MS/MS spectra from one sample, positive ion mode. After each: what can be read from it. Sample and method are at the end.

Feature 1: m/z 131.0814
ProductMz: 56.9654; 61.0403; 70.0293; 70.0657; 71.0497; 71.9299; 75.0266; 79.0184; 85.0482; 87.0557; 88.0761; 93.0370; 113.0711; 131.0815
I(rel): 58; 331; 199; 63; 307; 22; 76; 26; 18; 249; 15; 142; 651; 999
ion: -; -; C3H4NO+ (C2H7NO lost); C4H8N+ (CH3NO2 lost); C4H7O+ (CH4N2O lost); -; -; -; -; C3H7N2O+ (C2H4O lost); -; -; C5H9N2O+ (H2O lost); C5H11N2O2+ (precursor)
ID: Ion C5H11N2O2+, likely [M+H]+ of C5H10N2O2; structure open. Retention 4.7 min.
Structure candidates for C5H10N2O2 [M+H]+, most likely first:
4-hydroxy-6-methyl-1,3-diazinan-2-one, CC1CC(O)NC(=O)N1 35%
other 65%

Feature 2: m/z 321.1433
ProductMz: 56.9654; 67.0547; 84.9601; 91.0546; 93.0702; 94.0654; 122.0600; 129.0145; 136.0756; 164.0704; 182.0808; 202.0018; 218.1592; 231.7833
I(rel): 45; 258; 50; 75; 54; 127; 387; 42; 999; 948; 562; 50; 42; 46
ion: -; C5H7+; -; C7H7+; C7H9+; C6H8N+; C7H8NO+ (C9H13NO4 lost); -; C8H10NO+ (C8H11NO4 lost); C9H10NO2+ (C7H11NO3 lost); C9H12NO3+ (C7H9NO2 lost); -; -; -
ID: Ion formula C16H21N2O5+; adduct and structure open. Retention 7.6 min.

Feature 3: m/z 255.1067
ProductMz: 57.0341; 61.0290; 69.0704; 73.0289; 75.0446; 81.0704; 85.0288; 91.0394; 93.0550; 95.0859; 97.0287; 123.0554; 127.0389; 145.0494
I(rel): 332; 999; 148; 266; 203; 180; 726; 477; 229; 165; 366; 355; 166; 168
ion: C3H5O+ (C6H14O7 lost); C2H5O2+ (C7H14O6 lost); C5H9+ (C4H10O8 lost); C3H5O2+ (C6H14O6 lost); C3H7O2+ (C6H12O6 lost); C6H9+ (C3H10O8 lost); C4H5O2+ (C5H14O6 lost); C3H7O3+ (C6H12O5 lost); C3H9O3+ (C6H10O5 lost); C7H11+ (C2H8O8 lost); C5H5O2+ (C4H14O6 lost); -; C6H7O3+ (C3H12O5 lost); C6H9O4+ (C3H10O4 lost)
ID: Ion C9H19O8+, likely [M+H]+ of C9H18O8; structure open. Retention 2.4 min.
Structure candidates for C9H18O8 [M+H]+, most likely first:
OCC(O)COC1OC(CO)C(O)C(O)C1O 18%
2-(alpha-galactosyl)glycerol, OCC(CO)OC1OC(CO)C(O)C(O)C1O 12%
other 70%

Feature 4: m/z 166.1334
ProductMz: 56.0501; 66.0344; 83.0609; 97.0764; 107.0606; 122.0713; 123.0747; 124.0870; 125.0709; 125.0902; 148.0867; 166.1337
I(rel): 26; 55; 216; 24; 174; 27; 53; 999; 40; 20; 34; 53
ion: -; C4H4N+ (C5H12N2 lost); C4H7N2+ (C5H9N lost); -; C6H7N2+ (C3H9N lost); -; -; C6H10N3+ (C3H6 lost); -; -; -; C9H16N3+ (precursor)
ID: Ion C9H16N3+, likely [M+H]+ of C9H15N3; structure open. Retention 18.6 min.

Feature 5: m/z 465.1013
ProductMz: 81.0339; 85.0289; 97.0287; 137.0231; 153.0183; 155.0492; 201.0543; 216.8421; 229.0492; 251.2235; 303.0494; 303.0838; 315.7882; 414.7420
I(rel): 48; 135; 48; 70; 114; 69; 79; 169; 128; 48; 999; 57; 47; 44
ion: -; C4H5O2+; C5H5O2+; C7H5O3+; C7H5O4+; -; -; -; C13H9O4+; -; C15H11O7+ (C6H10O5 lost); -; -; -
ID: Level 3: C21H20O12 | [M+H]+ | Hyperoside or isomer | O=c1c(OC2OC(CO)C(O)C(O)C2O)c(-c2ccc(O)c(O)c2)oc2cc(O)cc(O)c12 Could also be Isoquercitroside (O=c1c(OC2OC(C(O)CO)C(O)C2O)c(-c2ccc(O)c(O)c2)oc2cc(O)cc(O)c12). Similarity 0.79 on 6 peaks. Retention 7.6 min.

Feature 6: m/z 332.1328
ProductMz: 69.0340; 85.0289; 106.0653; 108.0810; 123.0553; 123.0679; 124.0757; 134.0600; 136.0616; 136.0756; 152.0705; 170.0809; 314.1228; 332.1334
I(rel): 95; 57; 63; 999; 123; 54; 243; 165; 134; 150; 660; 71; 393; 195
ion: C4H5O+; C4H5O2+; C7H8N+; C7H10N+; -; -; C7H10NO+; C8H8NO+ (C6H14O7 lost); C4H10NO4+ (C10H12O4 lost); C8H10NO+ (C6H12O7 lost); C8H10NO2+ (C6H12O6 lost); C8H12NO3+ (C6H10O5 lost); C14H20NO7+ (H2O lost); C14H22NO8+ (precursor)
ID: Ion formula C14H22NO8+; adduct and structure open. Retention 4.6 min.

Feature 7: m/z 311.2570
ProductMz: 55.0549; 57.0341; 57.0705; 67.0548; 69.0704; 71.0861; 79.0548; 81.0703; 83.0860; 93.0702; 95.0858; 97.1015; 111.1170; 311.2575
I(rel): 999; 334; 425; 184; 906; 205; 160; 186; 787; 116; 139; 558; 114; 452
ion: C4H7+; C3H5O+; C4H9+; C5H7+; C5H9+; C5H11+; C6H7+; C6H9+; C6H11+; C7H9+; C7H11+; C7H13+; C8H15+; C19H35O3+ (precursor)
ID: Ion formula C19H35O3+; adduct and structure open. Retention 11.4 min.

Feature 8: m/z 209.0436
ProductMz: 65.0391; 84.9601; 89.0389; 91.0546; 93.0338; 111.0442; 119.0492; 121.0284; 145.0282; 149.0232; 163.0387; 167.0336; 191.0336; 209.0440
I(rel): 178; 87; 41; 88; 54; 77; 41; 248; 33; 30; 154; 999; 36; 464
ion: C5H5+ (C5H4O5 lost); -; C7H5+ (C3H4O5 lost); C7H7+ (C3H2O5 lost); C6H5O+ (C4H4O4 lost); C6H7O2+ (C4H2O3 lost); C8H7O+ (C2H2O4 lost); C7H5O2+ (C3H4O3 lost); -; -; C9H7O3+ (CH2O2 lost); C8H7O4+ (C2H2O lost); -; C10H9O5+ (precursor)
ID: Ion formula C10H9O5+; adduct and structure open. Retention 5.2 min.

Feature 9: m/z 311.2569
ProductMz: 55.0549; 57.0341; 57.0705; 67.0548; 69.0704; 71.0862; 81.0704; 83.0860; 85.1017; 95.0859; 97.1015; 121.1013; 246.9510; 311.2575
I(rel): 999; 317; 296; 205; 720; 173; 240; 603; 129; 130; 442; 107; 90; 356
ion: C4H7+; C3H5O+; C4H9+; C5H7+; C5H9+; C5H11+; C6H9+; C6H11+; C6H13+; C7H11+; C7H13+; C9H13+ (C10H22O3 lost); -; C19H35O3+ (precursor)
ID: Ion formula C19H35O3+; adduct and structure open. Retention 10.9 min.

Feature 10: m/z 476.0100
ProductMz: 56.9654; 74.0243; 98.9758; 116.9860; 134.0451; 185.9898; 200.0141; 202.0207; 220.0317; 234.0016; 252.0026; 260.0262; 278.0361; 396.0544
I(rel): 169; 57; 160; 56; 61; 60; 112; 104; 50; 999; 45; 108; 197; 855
ion: -; -; -; -; -; -; C6H11KNO2S+; -; -; -; -; C6H14NO6S2+; C6H16NO7S2+ (C6H7KO3S lost); C12H23KNO7S2+ (SO3 lost)
ID: Tentative: Glucoraphanin (C12H23NO10S3, [M+K]+), CS(=O)CCCCC(=NOS(=O)(=O)O)SC1OC(CO)C(O)C(O)C1O, or a close isomer. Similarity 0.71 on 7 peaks. Retention 2.5 min.

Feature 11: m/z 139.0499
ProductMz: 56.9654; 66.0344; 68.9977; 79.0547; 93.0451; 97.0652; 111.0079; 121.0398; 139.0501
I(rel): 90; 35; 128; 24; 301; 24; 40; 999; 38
ion: -; -; C3HO2+ (C3H6N2 lost); -; C5H5N2+ (CH2O2 lost); -; -; C6H5N2O+ (H2O lost); C6H7N2O2+ (precursor)
ID: Ion C6H7N2O2+, likely [M+H]+ of C6H6N2O2; structure open. Retention 4.6 min.
Structure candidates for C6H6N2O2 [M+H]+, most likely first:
Urocanic acid, O=C(O)C=Cc1cnc[nH]1 30%
1H-1,4-diazepine-6-carboxylic acid, O=C(O)C1=CNC=CN=C1 30%
1H-diazepine-5-carboxylic acid, O=C(O)C1=CC=NNC=C1 10%
2-methanimidoyl-1H-pyrrole-3-carboxylic acid, N=Cc1[nH]ccc1C(=O)O 6%
1H-diazepine-4-carboxylic acid, O=C(O)C1=CC=CNN=C1 4%
other 20%

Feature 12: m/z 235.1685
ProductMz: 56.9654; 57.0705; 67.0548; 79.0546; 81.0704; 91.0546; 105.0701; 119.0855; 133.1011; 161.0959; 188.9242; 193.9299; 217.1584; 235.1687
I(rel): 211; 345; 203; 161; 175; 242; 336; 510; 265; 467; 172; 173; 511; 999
ion: -; C4H9+ (C11H14O2 lost); C5H7+ (C10H16O2 lost); C6H7+ (C9H16O2 lost); C6H9+ (C9H14O2 lost); C7H7+ (C8H16O2 lost); C8H9+ (C7H14O2 lost); C9H11+ (C6H12O2 lost); C10H13+ (C5H10O2 lost); C11H13O+ (C4H10O lost); -; -; C15H21O+ (H2O lost); C15H23O2+ (precursor)
ID: Ion formula C15H23O2+; adduct and structure open. Retention 11.4 min.

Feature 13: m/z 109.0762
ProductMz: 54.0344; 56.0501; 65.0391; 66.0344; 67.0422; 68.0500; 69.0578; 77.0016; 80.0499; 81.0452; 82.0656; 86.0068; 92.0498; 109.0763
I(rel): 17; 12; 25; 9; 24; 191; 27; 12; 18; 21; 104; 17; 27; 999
ion: C3H4N+ (C3H5N lost); C3H6N+ (C3H3N lost); C5H5+ (CH4N2 lost); C4H4N+ (C2H5N lost); -; C4H6N+ (C2H3N lost); -; -; C5H6N+ (CH3N lost); C4H5N2+ (C2H4 lost); C5H8N+ (HCN lost); -; C6H6N+ (NH3 lost); C6H9N2+ (precursor)
ID: Ion formula C6H9N2+; adduct and structure open. Class: Organonitrogen compounds. Retention 17.4 min.

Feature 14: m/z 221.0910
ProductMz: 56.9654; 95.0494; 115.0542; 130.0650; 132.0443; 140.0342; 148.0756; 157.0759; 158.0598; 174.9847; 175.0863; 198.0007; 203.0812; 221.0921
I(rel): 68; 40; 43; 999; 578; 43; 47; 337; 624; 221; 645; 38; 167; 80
ion: -; -; C9H7+ (C2H6N2O3 lost); C9H8N+ (C2H5NO3 lost); C8H6NO+ (C3H7NO2 lost); C6H6NO3+ (C5H7N lost); C9H10NO+ (C2H3NO2 lost); C10H9N2+ (CH2O2 + H2O lost); C10H8NO+ (CH5NO2 lost); -; C10H11N2O+ (CH2O2 lost); -; C11H11N2O2+ (H2O lost); C11H13N2O3+ (precursor)
ID: Ion C11H13N2O3+, likely [M+H]+ of C11H12N2O3; structure open. Class: Indoles and derivatives. Retention 4.8 min.
Structure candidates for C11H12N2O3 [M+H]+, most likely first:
Oxindolylalanine, NC(CC1C(=O)Nc2ccccc21)C(=O)O 39%
2-amino-3-(3-hydroxyindol-3-yl)propanoic acid, NC(CC1(O)C=Nc2ccccc21)C(=O)O 5%
2-(3-amino-2-oxo-3,4-dihydro-1H-quinolin-4-yl)acetic acid, NC1C(=O)Nc2ccccc2C1CC(=O)O 4%
NC1CC2(O)C(O)c3ccccc3N2C1=O (in silico) 3%
other 49%

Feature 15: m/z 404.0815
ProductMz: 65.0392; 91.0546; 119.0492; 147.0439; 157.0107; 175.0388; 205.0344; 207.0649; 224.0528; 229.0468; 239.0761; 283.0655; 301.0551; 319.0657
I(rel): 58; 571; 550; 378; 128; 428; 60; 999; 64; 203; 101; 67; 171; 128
ion: C5H5+; C7H7+; C8H7O+; C9H7O2+; -; C10H7O3+; C7H9O7+ (C8H9NO5 lost); C11H11O4+ (C4H7NO8 lost); -; -; -; C9H15O10+ (C6H3NO2 lost); C12H13O9+ (C3H5NO3 lost); C12H15O10+ (C3H3NO2 lost)
ID: Formula only (level 4): ion C15H18NO12+; adduct uncertain. Retention 8.1 min.

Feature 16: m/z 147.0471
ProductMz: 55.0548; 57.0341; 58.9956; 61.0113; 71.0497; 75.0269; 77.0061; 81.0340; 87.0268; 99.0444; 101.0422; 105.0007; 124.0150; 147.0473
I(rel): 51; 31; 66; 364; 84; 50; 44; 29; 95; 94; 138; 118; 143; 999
ion: C4H7+ (C2H4O2S lost); C3H5O+ (C3H6OS lost); C2H3S+ (C4H8O2 lost); C2H5S+ (C4H6O2 lost); C4H7O+ (C2H4OS lost); C3H7S+ (C3H4O2 lost); C2H5OS+ (C4H6O lost); C5H5O+ (CH6OS lost); C4H7S+ (C2H4O2 lost); C5H7O2+ (CH4S lost); C5H9S+ (CH2O2 lost); C3H5O2S+ (C3H6 lost); -; C6H11O2S+ (precursor)
ID: Ion formula C6H11O2S+; adduct and structure open. Retention 4.7 min.

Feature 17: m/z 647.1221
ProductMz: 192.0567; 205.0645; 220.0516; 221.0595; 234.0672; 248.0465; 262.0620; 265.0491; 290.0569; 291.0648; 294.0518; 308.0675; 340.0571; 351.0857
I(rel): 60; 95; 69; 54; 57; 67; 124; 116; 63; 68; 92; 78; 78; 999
ion: -; C15H9O+; -; C15H9O2+; -; -; C17H10O3+•; C16H9O4+; -; C18H11O4+; -; -; -; C20H15O6+
ID: C29H27O17+ fits the precursor and fragments; [M+H]+ of C29H26O17. Structure not assigned. Retention 8.0 min.

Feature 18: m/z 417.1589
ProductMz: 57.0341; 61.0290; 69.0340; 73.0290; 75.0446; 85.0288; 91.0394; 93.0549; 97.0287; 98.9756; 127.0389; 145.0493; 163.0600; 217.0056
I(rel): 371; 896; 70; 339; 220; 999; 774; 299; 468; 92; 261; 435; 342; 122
ion: C3H5O+; C2H5O2+; C4H5O+; C3H5O2+; C3H7O2+; C4H5O2+; C3H7O3+; C3H9O3+; C5H5O2+; -; C6H7O3+; C6H9O4+; C6H11O5+; -
ID: Ion C15H29O13+, likely [M+H]+ of C15H28O13; structure open. Retention 2.4 min.

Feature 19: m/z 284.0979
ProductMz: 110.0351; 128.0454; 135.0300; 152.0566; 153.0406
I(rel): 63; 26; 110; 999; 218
ion: C4H4N3O+ (C6H10N2O4 lost); -; -; C5H6N5O+ (C5H8O4 lost); C5H5N4O2+ (C5H9NO3 lost)
ID: Ion C10H14N5O5+, likely [M+H]+ of C10H13N5O5; structure open. Class: Purine nucleosides. Retention 4.6 min.
Structure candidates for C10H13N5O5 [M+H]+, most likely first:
Guanosine, Nc1nc2c(ncn2C2OC(CO)C(O)C2O)c(=O)[nH]1 37%
other 63%

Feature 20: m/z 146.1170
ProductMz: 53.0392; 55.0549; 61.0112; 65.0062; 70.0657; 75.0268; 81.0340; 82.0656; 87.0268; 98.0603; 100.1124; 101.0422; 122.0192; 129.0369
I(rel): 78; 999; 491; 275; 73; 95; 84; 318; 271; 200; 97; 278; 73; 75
ion: C4H5+ (C3H11NO2 lost); C4H7+ (C3H9NO2 lost); -; -; C4H8N+ (C3H8O2 lost); -; -; C5H8N+ (C2H8O2 lost); -; C5H8NO+ (C2H8O lost); C6H14N+ (CH2O2 lost); -; -; -
ID: Ion formula C7H16NO2+; adduct and structure open. Retention 5.6 min.

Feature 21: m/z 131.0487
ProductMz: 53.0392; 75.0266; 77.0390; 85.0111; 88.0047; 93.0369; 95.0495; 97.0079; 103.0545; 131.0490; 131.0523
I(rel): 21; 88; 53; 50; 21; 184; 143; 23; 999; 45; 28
ion: -; -; C6H5+ (C3H2O lost); -; -; -; -; -; C8H7+ (CO lost); C9H7O+ (precursor); -
ID: Ion formula C9H7O+; adduct and structure open. Retention 5.3 min.
Structure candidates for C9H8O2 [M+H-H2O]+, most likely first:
Cinnamic acid, O=C(O)C=Cc1ccccc1 30%
other 70%

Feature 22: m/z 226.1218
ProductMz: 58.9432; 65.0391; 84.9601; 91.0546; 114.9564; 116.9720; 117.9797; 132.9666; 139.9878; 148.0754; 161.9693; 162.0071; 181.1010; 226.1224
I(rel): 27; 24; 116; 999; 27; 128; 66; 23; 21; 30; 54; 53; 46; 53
ion: -; -; -; C7H7+ (C8H9NO lost); -; -; -; -; -; -; -; -; C14H13+ (CH3NO lost); C15H16NO+ (precursor)
ID: Ion formula C15H16NO+; adduct and structure open. Class: Benzene and substituted derivatives. Retention 12.5 min.

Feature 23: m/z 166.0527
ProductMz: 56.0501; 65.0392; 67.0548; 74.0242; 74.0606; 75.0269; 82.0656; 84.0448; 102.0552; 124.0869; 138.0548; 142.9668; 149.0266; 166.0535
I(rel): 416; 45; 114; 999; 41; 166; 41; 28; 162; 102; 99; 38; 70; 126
ion: C3H6N+ (C2H6O3S lost); -; -; C2H4NO2+ (C3H8OS lost); C3H8NO+ (C2H4O2S lost); -; -; -; C4H8NO2+ (CH4OS lost); -; -; -; C5H9O3S+ (NH3 lost); C5H12NO3S+ (precursor)
ID: C5H11NO3S, [M+H]+: Methionine sulfoxide or an isomer (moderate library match). O=S(C)CCC(N)C(=O)O. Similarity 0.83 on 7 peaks. Retention 2.3 min.

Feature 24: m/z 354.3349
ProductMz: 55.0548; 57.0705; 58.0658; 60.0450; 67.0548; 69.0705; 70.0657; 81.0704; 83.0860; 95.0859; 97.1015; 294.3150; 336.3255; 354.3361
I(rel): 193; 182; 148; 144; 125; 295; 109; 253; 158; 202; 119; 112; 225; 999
ion: C4H7+; C4H9+; C3H8N+; C2H6NO+; C5H7+; C5H9+; C4H8N+; C6H9+; C6H11+; C7H11+; C7H13+; C20H40N+ (C2H4O2 lost); C22H42NO+ (H2O lost); C22H44NO2+ (precursor)
ID: Ion C22H44NO2+, likely [M+H]+ of C22H43NO2; structure open. Retention 17.0 min.

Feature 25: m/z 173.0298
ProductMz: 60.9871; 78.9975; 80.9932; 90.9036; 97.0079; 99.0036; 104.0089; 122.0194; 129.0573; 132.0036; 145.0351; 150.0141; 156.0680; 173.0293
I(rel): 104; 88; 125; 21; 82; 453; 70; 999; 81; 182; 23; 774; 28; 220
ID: Unknown. Retention 6.7 min.

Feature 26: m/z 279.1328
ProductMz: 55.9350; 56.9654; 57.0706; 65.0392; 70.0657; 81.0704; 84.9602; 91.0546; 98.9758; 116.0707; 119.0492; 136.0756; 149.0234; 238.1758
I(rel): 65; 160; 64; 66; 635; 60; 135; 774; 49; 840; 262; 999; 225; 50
ion: -; -; -; -; C4H8N+; -; -; C7H7+ (C7H12N2O4 lost); -; C5H10NO2+ (C9H9NO2 lost); C8H7O+ (C6H12N2O3 lost); C8H10NO+ (C6H9NO3 lost); -; -
ID: Level 3: C14H18N2O4 | [M+H]+ | tyrosyl-proline or isomer | NC(Cc1ccc(O)cc1)C(=O)N1CCCC1C(=O)O. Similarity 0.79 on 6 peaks. Retention 5.3 min.

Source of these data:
Sample origin: Arabidopsis thaliana
Mass spectrometer: Q Exactive
Study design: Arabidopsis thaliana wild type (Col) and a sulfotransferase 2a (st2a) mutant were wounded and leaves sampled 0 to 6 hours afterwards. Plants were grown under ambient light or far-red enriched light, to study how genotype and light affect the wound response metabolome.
Treatment: wounding
Time: 6 h after wounding
Genotype: wild type (Col)
Material: leaves
Extract: methanol-water (1:1)
Setting: far-red enriched light
Method: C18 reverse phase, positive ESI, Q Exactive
Dataset: Athaliana WT mutant 0-6h positive mode
MassIVE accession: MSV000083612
